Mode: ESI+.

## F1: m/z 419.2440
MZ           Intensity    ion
363.181      999          C20H27O6+ (C4H8 lost)
59.061       906
303.159      570          C18H23O4+ (C6H12O2 lost)
289.107      371          C16H17O5+ (C8H18O lost)
345.171      282          C20H25O5+ (C4H10O lost)
359.222      274          C22H31O4+ (C2H4O2 lost)
247.096      164          C14H15O4+ (C10H20O2 lost)
179.034      125          C9H7O4+
360.290      109
364.183      108
-> Likely formula C24H34O6 ([M+H]+, ion C24H35O6+). It comes off at 866 s.

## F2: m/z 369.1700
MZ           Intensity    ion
233.081      999          C13H13O4+ (C9H12O lost)
337.143      786          C21H21O4+ (CH4O lost)
69.070       171          C5H9+
234.085      105
251.091      104          C13H15O5+ (C9H10 lost)
338.147      87
209.045      47           C10H9O5+ (C12H16 lost)
313.107      41           C18H17O5+ (C4H8 lost)
-> Likely formula C22H24O5 ([M+H]+, ion C22H25O5+). It comes off at 868 s.

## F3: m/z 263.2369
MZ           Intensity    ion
95.086       999          C7H11+ (C11H20O lost)
81.070       974          C6H9+ (C12H22O lost)
263.236      814          precursor
109.101      623          C8H13+ (C10H18O lost)
245.227      603          C18H29+ (H2O lost)
123.117      542          C9H15+ (C9H16O lost)
248.107      445
67.055       422          C5H7+ (C13H24O lost)
133.101      236          C10H13+ (C8H18O lost)
69.070       212          C5H9+ (C13H22O lost)
-> Composition C18H31O+; not identified further. It comes off at 868 s.

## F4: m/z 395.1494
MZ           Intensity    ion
395.149      999          precursor
89.060       113
195.122      97
133.086      47
73.029       46           C3H5O2+
57.070       34           C4H9+
85.101       30           C6H13+
71.086       16           C5H11+
201.939      9
177.112      9
-> Precursor ion composition C23H23O6+; no structure assigned. It comes off at 871 s.

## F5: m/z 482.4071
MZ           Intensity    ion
89.060       999
133.086      495
57.070       252          C4H9+
71.086       248          C5H11+
85.101       191          C6H13+
177.112      132
465.379      128          C25H53O7+ (NH3 lost)
283.175      127          C12H27O7+ (C13H29N lost)
447.347      62
97.101       53           C7H13+
-> Likely formula C25H52O7 ([M+NH4]+, ion C25H56NO7+). It comes off at 873 s.
Chance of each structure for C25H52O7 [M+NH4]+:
- CCCCCCCCCCCCCOCCOCCOCCOCCOCCOCCO, p=30%
- CC(C)CCCCCCCCCCOCCOCCOCCOCCOCCOCCO, p=11%
- not listed, p=59%

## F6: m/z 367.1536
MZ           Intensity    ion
281.080      999          C17H13O4+ (C5H10O lost)
179.034      615          C9H7O4+ (C13H16O lost)
69.070       511          C5H9+
153.018      340          C7H5O4+
299.090      272          C17H15O5+ (C5H8 lost)
183.029      134          C8H7O5+ (C14H16 lost)
282.084      129
151.040      106          C8H7O3+
165.019      97           C8H5O4+
123.044      89           C7H7O2+
-> Composition C22H23O5+; not identified further. It comes off at 877 s.

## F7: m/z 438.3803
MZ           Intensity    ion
89.060       999
133.086      505
57.070       285          C4H9+
71.086       253          C5H11+
85.101       174          C6H13+
239.149      166          C10H23O6+ (C13H29N lost)
421.354      158          C23H49O6+ (NH3 lost)
177.112      83
-> Likely formula C23H48O6 ([M+NH4]+, ion C23H52NO6+). It comes off at 879 s.
Chance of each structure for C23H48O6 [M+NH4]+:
- 2-[2-[2-[2-(2-tridecoxyethoxy)ethoxy]ethoxy]ethoxy]ethanol, CCCCCCCCCCCCCOCCOCCOCCOCCOCCO, p=30%
- not listed, p=70%

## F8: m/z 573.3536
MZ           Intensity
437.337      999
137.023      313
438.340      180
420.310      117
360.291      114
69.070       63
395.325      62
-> No confident match or formula. It comes off at 881 s.

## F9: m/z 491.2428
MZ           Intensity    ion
231.065      999          C13H11O4+
367.118      471          C21H19O6+ (C9H16 lost)
249.076      423          C13H13O5+
232.070      58
135.081      49           C9H11O+
189.018      48
189.055      46           C11H9O3+
207.029      43           C10H7O5+
368.120      42
-> Likely formula C30H34O6 ([M+H]+, ion C30H35O6+). It comes off at 882 s.
Chance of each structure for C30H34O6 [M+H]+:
- mallotophilippen D, CC(C)=CCCC(C)=CCc1c(O)c2c(c(C(=O)C=Cc3ccc(O)c(O)c3)c1O)OC(C)(C)C=C2, p=40%
- not listed, p=60%

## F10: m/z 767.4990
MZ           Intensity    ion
384.253      999          C24H34NO3+
135.044      799          C8H7O2+
86.096       339          C5H12N+
283.169      177          C19H23O2+
385.257      132
161.060      119          C10H9O2+
187.075      94           C12H11O2+
57.070       60           C4H9+
131.049      58           C9H7O+
175.075      57           C11H11O2+
-> Composition C48H67N2O6+; not identified further. It comes off at 886 s.

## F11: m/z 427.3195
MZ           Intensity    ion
69.070       999          C5H9+
83.086       333          C6H11+
57.070       175          C4H9+
409.310      119          C28H41O2+ (H2O lost)
391.298      111          C28H39O+ (2 H2O lost)
285.184      88           C19H25O2+ (C9H18O lost)
185.133      80           C14H17+
95.086       73           C7H11+
81.070       71           C6H9+
107.086      46           C8H11+
-> Composition C28H43O3+; not identified further. It comes off at 889 s.

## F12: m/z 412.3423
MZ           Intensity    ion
268.227      999          C16H30NO2+ (C8H16O2 lost)
57.070       184          C4H9+
74.097       147          C4H12N+
233.081      109
269.231      96
250.217      94           C16H28NO+ (C8H18O3 lost)
289.143      86
240.233      76           C15H30NO+ (C9H16O3 lost)
127.112      71           C8H15O+
67.054       65           C5H7+
-> Composition C24H46NO4+; not identified further. It comes off at 890 s.

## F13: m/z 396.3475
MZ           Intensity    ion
252.232      999          C16H30NO+ (C8H16O2 lost)
156.102      249          C8H14NO2+
253.235      107
57.070       98           C4H9+
74.097       56           C4H12N+
-> Composition C24H46NO3+; not identified further. It comes off at 892 s.

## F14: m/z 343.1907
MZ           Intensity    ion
259.096      999          C15H15O4+ (C6H12 lost)
343.190      380          precursor
233.081      276          C13H13O4+ (C8H14 lost)
219.065      104          C12H11O4+ (C9H16 lost)
137.132      84           C10H17+
95.085       76           C7H11+
207.065      71           C11H11O4+ (C10H16 lost)
260.099      65
231.101      64           C14H15O3+ (C7H12O lost)
261.112      63           C15H17O4+ (C6H10 lost)
-> Likely formula C21H26O4 ([M+H]+, ion C21H27O4+). It comes off at 895 s.
Chance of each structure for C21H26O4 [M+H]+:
- COc1cc(C)c2c3c(c(=O)oc2c1)C(C)(CCC=C(C)C)C(C)O3 (in silico), p=18%
- C=CC(C)(CCC=C(C)C)c1c(OC)cc(OC)c2ccc(=O)oc12 (in silico), p=3%
- not listed, p=79%

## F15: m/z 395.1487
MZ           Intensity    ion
395.149      999          precursor
89.060       139
195.123      65
57.070       48           C4H9+
73.029       48           C3H5O2+
133.087      46
71.086       35           C5H11+
317.042      33
256.899      32
109.101      29           C8H13+
-> Level 4: C23H23O6+. It comes off at 896 s.

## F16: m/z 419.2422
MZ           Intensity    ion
363.179      999          C20H27O6+ (C4H8 lost)
303.158      746          C18H23O4+ (C6H12O2 lost)
147.044      683          C9H7O2+
289.107      324          C16H17O5+ (C8H18O lost)
345.172      299
359.222      225          C22H31O4+ (C2H4O2 lost)
307.112      218
251.047      170
247.097      97           C14H15O4+ (C10H20O2 lost)
59.061       78
-> Likely formula C24H34O6 ([M+H]+, ion C24H35O6+). It comes off at 897 s.

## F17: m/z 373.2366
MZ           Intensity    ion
165.055      999          C9H9O3+
203.070      241          C12H11O3+ (C11H22O lost)
177.055      229          C10H9O3+ (C13H24O lost)
69.070       201          C5H9+
109.101      165          C8H13+
95.085       141          C7H11+
81.070       139          C6H9+
331.224      137
219.102      126          C13H15O3+ (C10H18O lost)
123.117      70           C9H15+
-> Composition C23H33O4+; not identified further. It comes off at 900 s.
Chance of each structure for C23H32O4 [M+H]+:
- LL-Z1272.Episilon, CC(=CCc1c(O)cc(C)c(C=O)c1O)CCC1(C)C(C)CCC(=O)C1C, p=17%
- Ilicicolinal G, CC(C)=CCCC(C)=CCCC1(C)Oc2cc(C)c(C=O)c(O)c2CC1O, p=10%
- C=C(CCC=C(C)CCC=C(C)C)C(O)Cc1c(O)cc(C)c(C=O)c1O, p=7%
- CC(C)=CCCC(C)=CCCC1(C)Oc2c(C=O)c(C)cc(O)c2CC1O (in silico), p=7%
- CC(C)=CCCC(C)=CCCC(C)(O)C1Cc2c(cc(C)c(C=O)c2O)O1 (in silico), p=3%
- not listed, p=56%

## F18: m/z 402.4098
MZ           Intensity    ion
402.409      999          precursor
346.348      198          C24H44N+ (C4H8 lost)
329.247      60
283.264      17
81.070       15           C6H9+
137.096      14
350.200      14
162.933      14
392.666      14
171.054      13
-> Composition C28H52N+; not identified further. It comes off at 902 s.
Chance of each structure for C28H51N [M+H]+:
- CC1CC2CCCC(CCN(CCC3(C)CC4CCCC(C4)C3)C(C)(C)C)(C1)C2, p=16%
- not listed, p=84%

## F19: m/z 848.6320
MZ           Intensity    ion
89.060       999          C4H9O2+
133.086      416          C6H13O3+
57.070       282          C4H9+
71.086       231          C5H11+
177.112      193          C8H17O4+
87.044       164          C4H7O2+
85.101       95           C6H13+
730.225      59
720.109      50
496.101      49
-> Likely formula C42H86O15 ([M+NH4]+, ion C42H90NO15+). It comes off at 903 s.
Chance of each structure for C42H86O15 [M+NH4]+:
- CCCCCCCCCCCCCCOCCOCCOCCOCCOCCOCCOCCOCCOCCOCCOCCOCCOCCOCCO, p=30%
- not listed, p=70%

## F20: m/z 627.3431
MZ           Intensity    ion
112.076      999          C6H10NO+
86.096       374          C5H12N+
135.044      273          C8H7O2+
69.070       228          C5H9+
627.344      155          precursor
161.060      127          C10H9O2+
366.206      111          C23H28NO3+
84.081       106          C5H10N+
514.257      100          C32H36NO5+ (C6H11NO lost)
394.203      60           C24H28NO4+
-> Likely formula C38H46N2O6 ([M+H]+, ion C38H47N2O6+). It comes off at 908 s.
Chance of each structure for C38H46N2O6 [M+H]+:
- O=C(C=CC1C(CCCCC=Cc2ccc3c(c2)OCO3)C(C(=O)N2CCCCC2)C1c1ccc2c(c1)OCO2)N1CCCCC1, p=30%
- O=C(C=CC1C(CCCCC=Cc2cccc3c2OCO3)C(C(=O)N2CCCCC2)C1c1cccc2c1OCO2)N1CCCCC1, p=5%
- not listed, p=65%

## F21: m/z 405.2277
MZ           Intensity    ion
317.138      999          C18H21O5+ (C5H12O lost)
275.127      926          C16H19O4+ (C7H14O2 lost)
233.081      271          C13H13O4+ (C10H20O2 lost)
349.165      260          C19H25O6+ (C4H8 lost)
318.141      112
276.131      87
331.190      61           C20H27O4+ (C3H6O2 lost)
219.065      55           C12H11O4+ (C11H22O2 lost)
-> Likely formula C23H32O6 ([M+H]+, ion C23H33O6+). Likely class: Benzopyrans. It comes off at 911 s.
Chance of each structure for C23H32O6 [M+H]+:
- CCCC(CC(=O)OC)c1c(O)c(CC=C(C)C)c(O)c2c1OC(C)C(C)C2=O, p=16%
- CCCC(CC(=O)OC)c1c2c(c(O)c3c1OC(C)C(C)C3=O)CCC(C)(C)O2, p=8%
- not listed, p=76%

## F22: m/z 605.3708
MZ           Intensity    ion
59.050       999          C3H7O+
115.075      669          C6H11O2+
69.070       506          C5H9+
123.117      464          C9H15+
135.117      463          C10H15+
81.070       339          C6H9+
405.229      198          C23H33O6+
95.085       185          C7H11+
109.101      180          C8H13+
55.055       178          C4H7+
-> Composition C34H53O9+; not identified further. It comes off at 911 s.

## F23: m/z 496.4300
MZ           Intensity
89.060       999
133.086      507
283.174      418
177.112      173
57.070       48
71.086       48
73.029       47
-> Unknown. It comes off at 912 s.

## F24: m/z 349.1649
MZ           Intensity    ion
275.127      999          C16H19O4+ (C3H6O2 lost)
317.138      643          C18H21O5+ (CH4O lost)
233.081      419          C13H13O4+ (C6H12O2 lost)
219.065      88           C12H11O4+ (C7H14O2 lost)
349.164      78           precursor
276.130      78
225.091      76
318.141      60
-> Composition C19H25O6+; not identified further. Possibly formed in the source. It comes off at 912 s.

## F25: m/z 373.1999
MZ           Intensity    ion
317.138      999          C18H21O5+ (C4H8 lost)
275.128      992          C16H19O4+ (C6H10O lost)
233.081      345          C13H13O4+ (C9H16O lost)
331.166      297
165.055      218          C9H9O3+
332.167      154
91.058       58
289.142      56           C17H21O4+ (C5H8O lost)
304.884      52
208.000      51
-> Likely formula C22H28O5 ([M+H]+, ion C22H29O5+). Likely class: Coumarins and derivatives. It comes off at 915 s.
Chance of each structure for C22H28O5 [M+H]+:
- Mammea B/BA, CCCc1cc(=O)oc2c(C(=O)CC(C)C)c(O)c(CC=C(C)C)c(O)c12, p=20%
- Dihydrocostatolide, CCCc1cc(=O)oc2c3c(c4c(c12)OC(C)(C)CC4)OC(C)C(C)C3O, p=9%
- Isomammein, CCCc1cc(=O)oc2c(CC=C(C)C)c(O)c(C(=O)CC(C)C)c(O)c12, p=8%
- CCCC1CC(=O)Oc2c(CC=C(C)C)c(O)c3c(c21)OC(C)C(C)C3=O, p=4%
- not listed, p=59%

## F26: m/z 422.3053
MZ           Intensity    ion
422.305      999          precursor
286.252      703          C20H32N+ (C8H8O2 lost)
304.263      554          C20H34NO+ (C8H6O lost)
91.054       269          C7H7+
120.081      130          C8H10N+
69.070       118          C5H9+
156.175      107          C10H22N+
287.256      101
150.092      89           C9H12NO+
281.080      59
-> Composition C28H40NO2+; not identified further. It comes off at 915 s.

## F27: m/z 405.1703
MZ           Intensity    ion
349.107      999          C21H17O5+ (C4H8 lost)
405.169      379          precursor
331.096      329          C21H15O4+ (C4H10O lost)
350.110      131
303.101      56           C20H15O3+ (C5H10O2 lost)
332.099      41
-> Neutral formula C25H24O5 ([M+H]+); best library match osajin, SMILES CC(C)=CCc1c2c(c3occ(-c4ccc(O)cc4)c(=O)c3c1O)C=CC(C)(C)O2. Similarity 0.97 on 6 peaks. It comes off at 916 s.

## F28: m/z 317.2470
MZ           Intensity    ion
123.044      999          C7H7O2+ (C14H26 lost)
149.060      157          C9H9O2+ (C12H24 lost)
317.247      156          precursor
81.070       113          C6H9+
163.075      110          C10H11O2+ (C11H22 lost)
95.086       108          C7H11+
69.070       104          C5H9+
67.055       83           C5H7+
83.086       68           C6H11+
97.101       54           C7H13+
-> Composition C21H33O2+; not identified further. It comes off at 916 s.

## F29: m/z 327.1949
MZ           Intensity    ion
327.195      999          precursor
141.091      839          C8H13O2+ (C13H14O lost)
309.184      524          C21H25O2+ (H2O lost)
253.122      416          C17H17O2+ (C4H10O lost)
83.049       319          C5H7O+
85.029       285          C4H5O2+
185.096      282          C13H13O+ (C8H14O2 lost)
159.117      259          C12H15+ (C9H12O3 lost)
248.140      222          C15H20O3+•
297.075      209
-> Composition C21H27O3+; not identified further. It comes off at 918 s.

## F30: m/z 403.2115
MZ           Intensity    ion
329.174      999          C20H25O4+ (C3H6O2 lost)
371.185      558          C22H27O5+ (CH4O lost)
287.127      530          C17H19O4+ (C6H12O2 lost)
330.178      103
372.189      68
403.211      56           precursor
288.131      50
-> Composition C23H31O6+; not identified further. It comes off at 921 s.

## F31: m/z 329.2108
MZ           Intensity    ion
329.211      999          precursor
287.164      736          C18H23O3+ (C3H6 lost)
286.156      679          C18H22O3+•
209.117      232          C12H17O3+ (C9H12 lost)
259.169      216          C17H23O2+ (C4H6O lost)
229.086      202          C14H13O3+ (C7H16 lost)
95.085       158          C7H11+
273.148      140          C17H21O3+ (C4H8 lost)
207.102      105          C12H15O3+ (C9H14 lost)
245.082      100
-> Composition C21H29O3+; not identified further. It comes off at 925 s.

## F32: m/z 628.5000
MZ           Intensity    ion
89.060       999          C4H9O2+
133.086      454          C6H13O3+
71.086       275          C5H11+
312.232      264          C21H30NO+
57.070       250          C4H9+
85.101       186          C6H13+
177.112      135          C8H17O4+
73.065       92           C4H9O+
87.045       79           C4H7O2+
117.091      77           C6H13O2+
-> Composition C32H70NO10+; not identified further. Likely class: Organooxygen compounds. It comes off at 926 s.

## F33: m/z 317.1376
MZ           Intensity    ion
275.128      999          C16H19O4+ (C2H2O lost)
317.138      531          precursor
233.081      464          C13H13O4+ (C5H8O lost)
276.131      56
219.065      52           C12H11O4+ (C6H10O lost)
195.029      42           C9H7O5+ (C9H14 lost)
-> Likely formula C18H20O5 ([M+H]+, ion C18H21O5+). It comes off at 927 s.

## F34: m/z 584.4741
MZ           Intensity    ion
89.060       999          C4H9O2+
133.086      523          C6H13O3+
57.070       250          C4H9+
71.086       237          C5H11+
85.101       170          C6H13+
177.112      127          C8H17O4+
73.065       72           C4H9O+
97.101       49           C7H13+
285.279      46           C18H37O2+
87.044       44           C4H7O2+
-> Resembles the [M+NH4]+ spectrum of Polidocanol (CCCCCCCCCCCCOCCOCCOCCOCCOCCOCCOCCOCCOCCO, m/z 600.4681); the precursor differs by -O. Likely C30H62O9, observed as [M+NH4]+. Probably one oxygen fewer (a deoxy form); the site is not known. The scaffold is a hypothesis. It comes off at 930 s.

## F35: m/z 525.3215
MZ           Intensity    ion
439.248      999          C27H35O5+ (C5H10O lost)
397.237      790          C25H33O4+ (C7H12O2 lost)
457.259      572          C27H37O6+ (C5H8 lost)
273.112      293          C16H17O4+
315.122      209          C18H19O5+
355.192      200          C22H27O4+ (C10H18O2 lost)
231.065      178          C13H11O4+
329.175      153          C20H25O4+ (C12H20O2 lost)
440.250      149
69.070       128          C5H9+
-> Likely formula C32H44O6 ([M+H]+, ion C32H45O6+). It comes off at 930 s.

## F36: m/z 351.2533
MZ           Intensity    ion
179.107      999          C11H15O2+ (C10H20O2 lost)
161.096      310          C11H13O+ (C10H22O3 lost)
133.101      234          C10H13+
135.117      145          C10H15+
107.085      138          C8H11+
121.065      101          C8H9O+
93.070       65           C7H9+
89.060       48
180.110      45
151.096      43           C6H15O4+
-> Likely formula C21H34O4 ([M+H]+, ion C21H35O4+). It comes off at 934 s.
Chance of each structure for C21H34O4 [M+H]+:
- CCCCCCCCCC(=O)OC1CC(C)(C)C2=CC(=O)OC2(C)C1 (in silico), p=15%
- CC(C)CC(C)(C(=O)OC1(C)CC2CC(C1)C1C(=O)OCC21)C(C)C, p=12%
- not listed, p=73%

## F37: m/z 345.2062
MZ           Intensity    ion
203.070      999          C12H11O3+ (C9H18O lost)
313.179      717          C20H25O3+ (CH4O lost)
189.055      302          C11H9O3+ (C10H20O lost)
245.117      220          C15H17O3+ (C6H12O lost)
257.117      207          C16H17O3+ (C5H12O lost)
105.033      205          C7H5O+
69.070       159          C5H9+
215.070      140          C13H11O3+ (C8H18O lost)
179.143      132          C12H19O+ (C9H10O3 lost)
177.054      91           C10H9O3+ (C11H20O lost)
-> Likely formula C21H28O4 ([M+H]+, ion C21H29O4+). It comes off at 936 s.

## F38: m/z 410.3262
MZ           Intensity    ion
248.201      999          C16H26NO+ (C8H18O3 lost)
392.317      809          C24H42NO3+ (H2O lost)
57.070       739          C4H9+
410.331      471          precursor
266.211      424          C16H28NO2+ (C8H16O2 lost)
245.080      267
89.060       256
127.112      125          C8H15O+
109.101      108          C8H13+
69.070       106          C5H9+
-> Composition C24H44NO4+; not identified further. It comes off at 937 s.

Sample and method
MS platform: Q-Exactive plus
Preparation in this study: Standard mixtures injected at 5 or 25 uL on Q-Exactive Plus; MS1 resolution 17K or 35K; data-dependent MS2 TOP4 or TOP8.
Method: MS1 resolution 17K, TOP8
Run type: standard
Material: NIH standard mixture
Dose: concentration level 1
Dataset: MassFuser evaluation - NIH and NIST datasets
